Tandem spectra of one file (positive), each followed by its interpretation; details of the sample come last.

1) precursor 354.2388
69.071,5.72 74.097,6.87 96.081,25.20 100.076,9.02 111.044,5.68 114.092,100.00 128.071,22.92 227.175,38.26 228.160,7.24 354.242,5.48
Assigned ions: 227.175 C12H23N2O2+, 114.092 C6H12NO+. The ion is C18H32N3O4+. Confidence 0.95. RT 3.2 min.

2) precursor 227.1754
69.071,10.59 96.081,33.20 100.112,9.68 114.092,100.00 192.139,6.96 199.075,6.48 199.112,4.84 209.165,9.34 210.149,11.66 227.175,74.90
Main product ions: 114.092 C6H12NO+, 96.081 C6H10N+. The ion is C12H23N2O2+. May be an in-source fragment. Confidence 1.00. RT 3.7 min.

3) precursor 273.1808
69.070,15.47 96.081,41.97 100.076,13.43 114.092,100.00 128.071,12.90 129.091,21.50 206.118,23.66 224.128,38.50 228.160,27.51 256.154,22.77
Assigned ions: 256.154 C13H22NO4+, 228.160 C12H22NO3+, 224.128 C12H18NO3+, 206.118 C12H16NO2+, 114.092 C6H12NO+, 96.081 C6H10N+. The ion is C13H25N2O4+. Class: Fatty Acyls. Confidence 1.00. RT 3.5 min.

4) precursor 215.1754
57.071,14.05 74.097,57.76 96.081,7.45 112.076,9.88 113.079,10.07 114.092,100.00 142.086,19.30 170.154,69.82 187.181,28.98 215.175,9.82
Assigned ions: 187.181 C10H23N2O+, 170.154 C10H20NO+, 142.086 C7H12NO2+, 114.092 C6H12NO+, 57.071 C4H9+. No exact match. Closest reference: C5:0 Cadaverine, CCCCC(=O)NCCCCCN ([M+H]+ 187.1805), shifted by +27.9949 (+CO). Likely C11H22N2O2, observed as [M+H]+. The link is tentative. RT 3.6 min.

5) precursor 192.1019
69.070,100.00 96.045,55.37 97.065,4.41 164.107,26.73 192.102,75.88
Assigned ions: 164.107 C10H14NO+, 96.045 C5H6NO+, 69.070 C5H9+. The ion is C11H14NO2+. Confidence 0.99. RT 3.2 min.

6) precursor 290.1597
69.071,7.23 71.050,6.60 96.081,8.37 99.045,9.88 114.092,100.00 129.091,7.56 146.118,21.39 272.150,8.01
Ion C13H24NO6+, likely [M+H]+ of C13H23NO6; structure open. Confidence 0.95. RT 3.4 min.

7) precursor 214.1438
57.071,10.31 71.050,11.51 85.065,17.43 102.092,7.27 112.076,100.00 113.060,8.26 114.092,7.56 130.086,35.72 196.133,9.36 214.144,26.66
Fragments: 130.086 C6H12NO2+, 112.076 C6H10NO+, 85.065 C5H9O+. The ion is C11H20NO3+. Confidence 1.00. RT 3.7 min.

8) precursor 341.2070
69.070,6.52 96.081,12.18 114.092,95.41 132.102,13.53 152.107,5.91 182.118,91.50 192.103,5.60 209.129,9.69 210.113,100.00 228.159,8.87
Fragments: 210.113 C11H16NO3+, 114.092 C6H12NO+. The ion is C17H29N2O5+. Confidence 0.91. RT 3.5 min.

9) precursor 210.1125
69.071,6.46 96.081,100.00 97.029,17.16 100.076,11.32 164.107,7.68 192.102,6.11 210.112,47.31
Fragments: 100.076 C5H10NO+, 97.029 C5H5O2+, 96.081 C6H10N+. The ion is C11H16NO3+. Confidence 0.99. RT 3.5 min.

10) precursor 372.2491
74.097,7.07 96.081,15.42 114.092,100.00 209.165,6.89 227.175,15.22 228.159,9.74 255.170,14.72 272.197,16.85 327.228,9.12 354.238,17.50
Peaks explained: 272.197 C13H26N3O3+, 227.175 C12H23N2O2+, 114.092 C6H12NO+, 96.081 C6H10N+. Ion C18H34N3O5+, likely [M+H]+ of C18H33N3O5; structure open. Confidence 0.75. RT 3.4 min.
Possible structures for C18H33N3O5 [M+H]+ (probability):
  NC(=O)CCCCCNC(=O)CCCCCNC(=O)CCCCC(=O)O (in silico): 0.12
  CC(=O)CCC(NC(=O)CCCCCNC(=O)CCCCCN)C(=O)O (in silico): 0.03
  none of these: 0.85

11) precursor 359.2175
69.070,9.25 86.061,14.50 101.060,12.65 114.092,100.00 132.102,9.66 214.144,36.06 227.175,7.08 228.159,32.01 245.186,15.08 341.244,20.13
Fragments: 214.144 C11H20NO3+, 114.092 C6H12NO+. Ion C17H31N2O6+, likely [M+H]+ of C17H30N2O6; structure open. Class: Carboxylic acids and derivatives. Confidence 0.97. RT 3.7 min.

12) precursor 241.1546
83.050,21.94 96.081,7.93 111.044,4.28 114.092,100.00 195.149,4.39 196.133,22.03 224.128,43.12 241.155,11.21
Assigned ions: 224.128 C12H18NO3+, 114.092 C6H12NO+. The ion is C12H21N2O3+. Confidence 1.00. RT 3.4 min.
Possible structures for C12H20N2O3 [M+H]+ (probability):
  O=C1CCCCC(=O)NC(=O)CCCCCN1 (in silico): 0.13
  none of these: 0.87

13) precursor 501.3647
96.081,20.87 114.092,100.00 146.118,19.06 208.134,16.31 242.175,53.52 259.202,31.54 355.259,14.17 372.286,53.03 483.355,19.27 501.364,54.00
Fragment formulas: 483.355 C25H47N4O5+, 372.286 C19H38N3O4+, 259.202 C13H27N2O3+, 242.175 C13H24NO3+, 114.092 C6H12NO+, 96.081 C6H10N+. Ion C25H49N4O6+, likely [M+H]+ of C25H48N4O6; structure open. Class: Carboxylic acids and derivatives. Confidence 0.99. RT 3.4 min.

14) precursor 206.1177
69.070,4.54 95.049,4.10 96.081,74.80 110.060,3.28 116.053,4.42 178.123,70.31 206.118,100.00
The ion is C12H16NO2+. Confidence 0.99. RT 3.4 min.

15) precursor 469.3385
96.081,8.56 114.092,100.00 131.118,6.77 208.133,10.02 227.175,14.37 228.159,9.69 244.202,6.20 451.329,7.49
Ion C24H45N4O5+, likely [M+H]+ of C24H44N4O5; structure open. Class: Fatty Acyls. Confidence 0.94. RT 3.6 min.
Possible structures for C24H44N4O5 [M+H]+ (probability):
  CC(=O)CCCC(=O)NCCCCCC(=O)NCCCCCC(=O)NCCCCCC(N)=O (in silico): 0.12
  none of these: 0.88

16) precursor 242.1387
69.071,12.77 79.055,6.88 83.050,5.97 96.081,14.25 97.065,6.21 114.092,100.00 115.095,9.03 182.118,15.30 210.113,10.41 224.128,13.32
Main product ions: 182.118 C10H16NO2+, 114.092 C6H12NO+. The ion is C12H20NO4+. Confidence 1.00. RT 3.3 min.

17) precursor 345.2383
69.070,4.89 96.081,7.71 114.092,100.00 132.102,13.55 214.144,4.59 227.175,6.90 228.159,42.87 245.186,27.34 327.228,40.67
Ion C17H33N2O5+, likely [M+H]+ of C17H32N2O5; structure open. Class: Fatty Acyls. Confidence 1.00. RT 3.3 min.

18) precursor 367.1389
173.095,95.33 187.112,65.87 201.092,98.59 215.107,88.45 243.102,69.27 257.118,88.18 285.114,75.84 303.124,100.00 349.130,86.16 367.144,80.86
Peaks explained: 349.130 C18H21O7+, 303.124 C17H19O5+, 257.118 C16H17O3+, 243.102 C15H15O3+, 215.107 C14H15O2+, 201.092 C13H13O2+. The ion is C18H23O8+. May be an in-source fragment. Confidence 1.00. RT 3.4 min.

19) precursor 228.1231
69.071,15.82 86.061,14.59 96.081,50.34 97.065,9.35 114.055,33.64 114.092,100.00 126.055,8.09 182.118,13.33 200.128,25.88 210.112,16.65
Fragments: 210.112 C11H16NO3+, 200.128 C10H18NO3+, 114.092 C6H12NO+, 114.055 C5H8NO2+, 96.081 C6H10N+, 69.071 C5H9+. The ion is C11H18NO4+. Confidence 1.00. RT 3.5 min.

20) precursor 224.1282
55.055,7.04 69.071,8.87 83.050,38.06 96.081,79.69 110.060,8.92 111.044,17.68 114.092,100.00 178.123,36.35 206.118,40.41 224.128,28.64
Peaks explained: 114.092 C6H12NO+, 96.081 C6H10N+. The ion is C12H18NO3+. Confidence 1.00. RT 3.4 min.

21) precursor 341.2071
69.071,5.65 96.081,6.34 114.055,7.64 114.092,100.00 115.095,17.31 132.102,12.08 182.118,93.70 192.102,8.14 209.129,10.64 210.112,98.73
Fragments: 210.112 C11H16NO3+, 114.092 C6H12NO+. Ion C17H29N2O5+, likely [M+H]+ of C17H28N2O5; structure open. Confidence 0.91. RT 3.6 min.

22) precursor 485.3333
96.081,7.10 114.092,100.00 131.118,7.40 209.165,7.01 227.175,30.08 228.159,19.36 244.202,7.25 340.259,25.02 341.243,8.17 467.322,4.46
Fragments: 340.259 C18H34N3O3+, 228.159 C12H22NO3+, 227.175 C12H23N2O2+, 114.092 C6H12NO+. The ion is C24H45N4O6+. Confidence 0.97. RT 3.7 min.

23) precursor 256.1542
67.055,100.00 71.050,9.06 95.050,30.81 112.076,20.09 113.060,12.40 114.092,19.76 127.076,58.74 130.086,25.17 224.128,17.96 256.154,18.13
Peaks explained: 127.076 C7H11O2+, 67.055 C5H7+. The ion is C13H22NO4+. Confidence 0.99. RT 3.6 min.

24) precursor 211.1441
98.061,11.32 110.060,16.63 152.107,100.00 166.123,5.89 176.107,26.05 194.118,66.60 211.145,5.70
Main product ions: 194.118 C11H16NO2+, 152.107 C9H14NO+. The ion is C11H19N2O2+. Confidence 1.00. RT 3.4 min.

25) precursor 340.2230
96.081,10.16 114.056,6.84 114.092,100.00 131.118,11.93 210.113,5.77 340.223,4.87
Fragments: 210.113 C11H16NO3+, 131.118 C6H15N2O+, 114.092 C6H12NO+, 114.056 C5H8NO2+, 96.081 C6H10N+. The ion is C17H30N3O4+. Confidence 0.91. RT 3.7 min.

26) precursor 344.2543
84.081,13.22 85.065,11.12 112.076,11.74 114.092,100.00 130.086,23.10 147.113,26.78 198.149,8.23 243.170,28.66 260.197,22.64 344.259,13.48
Peaks explained: 260.197 C12H26N3O3+, 243.170 C12H23N2O3+, 147.113 C6H15N2O2+, 130.086 C6H12NO2+, 114.092 C6H12NO+, 84.081 C5H10N+. Ion C17H34N3O4+, likely [M+H]+ of C17H33N3O4; structure open. Confidence 0.98. RT 3.6 min.

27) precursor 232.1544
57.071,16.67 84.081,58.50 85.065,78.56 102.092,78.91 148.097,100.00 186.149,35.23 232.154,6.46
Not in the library, but it fragments like Thr-C5:0 (CCCCC(=O)NC(C(=O)O)C(C)O) offset by +28.0313 = +C2H4. That gives C11H21NO4 ([M+H]+). The link is tentative. RT 3.2 min.

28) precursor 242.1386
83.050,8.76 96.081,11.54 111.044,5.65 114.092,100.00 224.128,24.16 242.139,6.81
Fragments: 224.128 C12H18NO3+, 114.092 C6H12NO+, 96.081 C6H10N+. The ion is C12H20NO4+. Class: Fatty Acyls. Confidence 1.00. RT 3.4 min.

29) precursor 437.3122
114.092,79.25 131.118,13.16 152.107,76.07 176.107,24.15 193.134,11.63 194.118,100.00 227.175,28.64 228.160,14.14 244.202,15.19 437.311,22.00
Assigned ions: 244.202 C12H26N3O2+, 227.175 C12H23N2O2+, 194.118 C11H16NO2+, 176.107 C11H14NO+, 152.107 C9H14NO+, 114.092 C6H12NO+. Tentative composition C23H41N4O4+. Confidence 0.87. RT 3.7 min.

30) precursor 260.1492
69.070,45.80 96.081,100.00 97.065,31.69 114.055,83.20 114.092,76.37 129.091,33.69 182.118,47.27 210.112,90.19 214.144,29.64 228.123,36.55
Fragments: 210.112 C11H16NO3+, 114.092 C6H12NO+, 114.055 C5H8NO2+, 96.081 C6H10N+. Ion C12H22NO5+, likely [M+H]+ of C12H21NO5; structure open. Class: Fatty Acyls. Confidence 1.00. RT 3.7 min.
Possible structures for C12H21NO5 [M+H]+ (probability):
  COC(=O)CCCCCNC(=O)CCCC(=O)O (in silico): 0.15
  6-(5-carboxypentylamino)-6-oxohexanoic acid, O=C(O)CCCCCNC(=O)CCCCC(=O)O: 0.05
  none of these: 0.80

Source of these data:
Source given for the study: environmental samples
Acquired on: Q Exactive HF
Preparation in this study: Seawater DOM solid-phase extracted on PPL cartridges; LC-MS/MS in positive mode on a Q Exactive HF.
Method: LC-MS/MS positive mode, Q Exactive HF
Material: seawater dissolved organic matter
Setting: incubation experiment E1
Extract: PPL solid-phase extraction
Study: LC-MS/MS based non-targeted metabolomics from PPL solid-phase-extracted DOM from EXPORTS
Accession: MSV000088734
